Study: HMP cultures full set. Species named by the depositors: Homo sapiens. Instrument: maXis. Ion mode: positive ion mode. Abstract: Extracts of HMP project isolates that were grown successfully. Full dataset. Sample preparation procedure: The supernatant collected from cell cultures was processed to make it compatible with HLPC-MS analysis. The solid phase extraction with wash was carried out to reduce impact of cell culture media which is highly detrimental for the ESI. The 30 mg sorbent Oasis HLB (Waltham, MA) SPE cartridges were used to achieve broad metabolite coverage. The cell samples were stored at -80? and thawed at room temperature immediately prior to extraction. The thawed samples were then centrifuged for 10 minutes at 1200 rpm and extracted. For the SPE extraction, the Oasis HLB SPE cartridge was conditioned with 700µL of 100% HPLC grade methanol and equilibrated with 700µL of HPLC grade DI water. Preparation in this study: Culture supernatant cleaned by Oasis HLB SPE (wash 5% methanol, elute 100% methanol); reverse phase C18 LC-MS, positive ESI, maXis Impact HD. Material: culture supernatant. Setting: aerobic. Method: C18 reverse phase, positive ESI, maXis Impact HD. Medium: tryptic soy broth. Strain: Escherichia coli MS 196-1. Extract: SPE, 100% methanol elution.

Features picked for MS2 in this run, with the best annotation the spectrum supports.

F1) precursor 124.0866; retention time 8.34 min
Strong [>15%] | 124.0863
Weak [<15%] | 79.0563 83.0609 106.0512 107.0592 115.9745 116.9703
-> Ion C6H10N3+, likely [M+H]+ of C6H9N3; structure open.
Ranked candidates for C6H9N3 [M+H]+: benzene-1,2,4-triamine, Nc1ccc(N)c(N)c1: 16%; benzene-1,3,5-triamine, Nc1cc(N)cc(N)c1: 13%; 5-methyl-2-methylidene-1H-pyrimidin-4-amine, C=C1N=C(N)C(C)=CN1: 3%; not listed: 68%
Fragment ions: 124.0863: C6H10N3+ precursor; 107.0592: C6H7N2+ (loss of NH3); 106.0512: C6H6N2+•; 83.0609: C4H7N2+ (loss of C2H3N)

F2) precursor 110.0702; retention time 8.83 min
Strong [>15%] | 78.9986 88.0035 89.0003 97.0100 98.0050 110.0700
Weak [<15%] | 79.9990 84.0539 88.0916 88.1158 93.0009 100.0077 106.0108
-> Not annotated.

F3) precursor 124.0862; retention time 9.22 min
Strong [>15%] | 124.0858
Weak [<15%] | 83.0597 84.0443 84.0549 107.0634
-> Ion formula C6H10N3+; adduct and structure open.
Fragment ions: 124.0858: C6H10N3+ precursor; 84.0549: C3H6N3+ (loss of C3H4); 83.0597: C4H7N2+ (loss of C2H3N)

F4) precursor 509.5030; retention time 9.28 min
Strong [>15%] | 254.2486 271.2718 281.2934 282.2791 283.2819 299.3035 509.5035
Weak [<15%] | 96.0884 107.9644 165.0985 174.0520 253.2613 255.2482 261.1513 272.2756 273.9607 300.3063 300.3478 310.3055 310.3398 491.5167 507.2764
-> Ion C32H65N2O2+, likely [M+H]+ of C32H64N2O2; structure open. Class: Fatty Acyls.
Ranked candidates for C32H64N2O2 [M+H]+: N-[2-(tetradecanoylamino)ethyl]hexadecanamide, CCCCCCCCCCCCCCCC(=O)NCCNC(=O)CCCCCCCCCCCCC: 50%; not listed: 50%
Fragment ions: 509.5035: C32H65N2O2+ precursor; 299.3035: C18H39N2O+; 282.2791: C18H36NO+; 281.2934: C18H37N2+; 271.2718: C16H35N2O+; 254.2486: C16H32NO+; 253.2613: C16H33N2+

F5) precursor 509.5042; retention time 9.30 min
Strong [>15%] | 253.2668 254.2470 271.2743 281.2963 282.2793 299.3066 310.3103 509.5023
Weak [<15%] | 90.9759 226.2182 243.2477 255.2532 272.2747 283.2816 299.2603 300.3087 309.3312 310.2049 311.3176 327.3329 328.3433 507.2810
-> Ion C32H65N2O2+, likely [M+H]+ of C32H64N2O2; structure open. Class: Fatty Acyls.
Ranked candidates for C32H64N2O2 [M+H]+: N-[2-(tetradecanoylamino)ethyl]hexadecanamide, CCCCCCCCCCCCCCCC(=O)NCCNC(=O)CCCCCCCCCCCCC: 50%; not listed: 50%
Fragment ions: 509.5023: C32H65N2O2+ precursor; 310.3103: C20H40NO+; 299.3066: C18H39N2O+; 282.2793: C18H36NO+; 281.2963: C18H37N2+; 271.2743: C16H35N2O+; 254.2470: C16H32NO+

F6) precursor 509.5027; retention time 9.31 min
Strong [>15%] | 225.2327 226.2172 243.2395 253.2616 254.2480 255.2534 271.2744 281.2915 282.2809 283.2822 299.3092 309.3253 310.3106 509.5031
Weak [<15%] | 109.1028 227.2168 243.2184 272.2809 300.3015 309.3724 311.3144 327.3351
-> Ion C32H65N2O2+, likely [M+H]+ of C32H64N2O2; structure open. Class: Fatty Acyls.
Ranked candidates for C32H64N2O2 [M+H]+: N-[2-(tetradecanoylamino)ethyl]hexadecanamide, CCCCCCCCCCCCCCCC(=O)NCCNC(=O)CCCCCCCCCCCCC: 50%; not listed: 50%
Fragment ions: 509.5031: C32H65N2O2+ precursor; 327.3351: C20H43N2O+; 310.3106: C20H40NO+; 309.3253: C20H41N2+; 271.2744: C16H35N2O+; 254.2480: C16H32NO+; 253.2616: C16H33N2+; 226.2172: C14H28NO+; 225.2327: C14H29N2+

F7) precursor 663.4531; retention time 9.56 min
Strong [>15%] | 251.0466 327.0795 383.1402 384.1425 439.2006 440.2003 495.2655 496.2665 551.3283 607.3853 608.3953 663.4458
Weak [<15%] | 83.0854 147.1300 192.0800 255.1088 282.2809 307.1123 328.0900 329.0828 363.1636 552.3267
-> [M+H]+ of C42H63O4P. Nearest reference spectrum Tris(2,4-di-tert-butylphenyl)phosphate, CC(C)(C)c1ccc(OP(=O)(Oc2ccc(C(C)(C)C)cc2C(C)(C)C)Oc2ccc(C(C)(C)C)cc2C(C)(C)C)c(C(C)(C)C)c1; the fit is partial, so an isomer is as likely. Class: Organic phosphoric acids and derivatives.
Fragment ions: 663.4458: C42H64O4P+ precursor; 608.3953: C38H57O4P+•; 551.3283: C34H48O4P+; 495.2655: C30H40O4P+; 439.2006: C26H32O4P+; 383.1402: C22H24O4P+
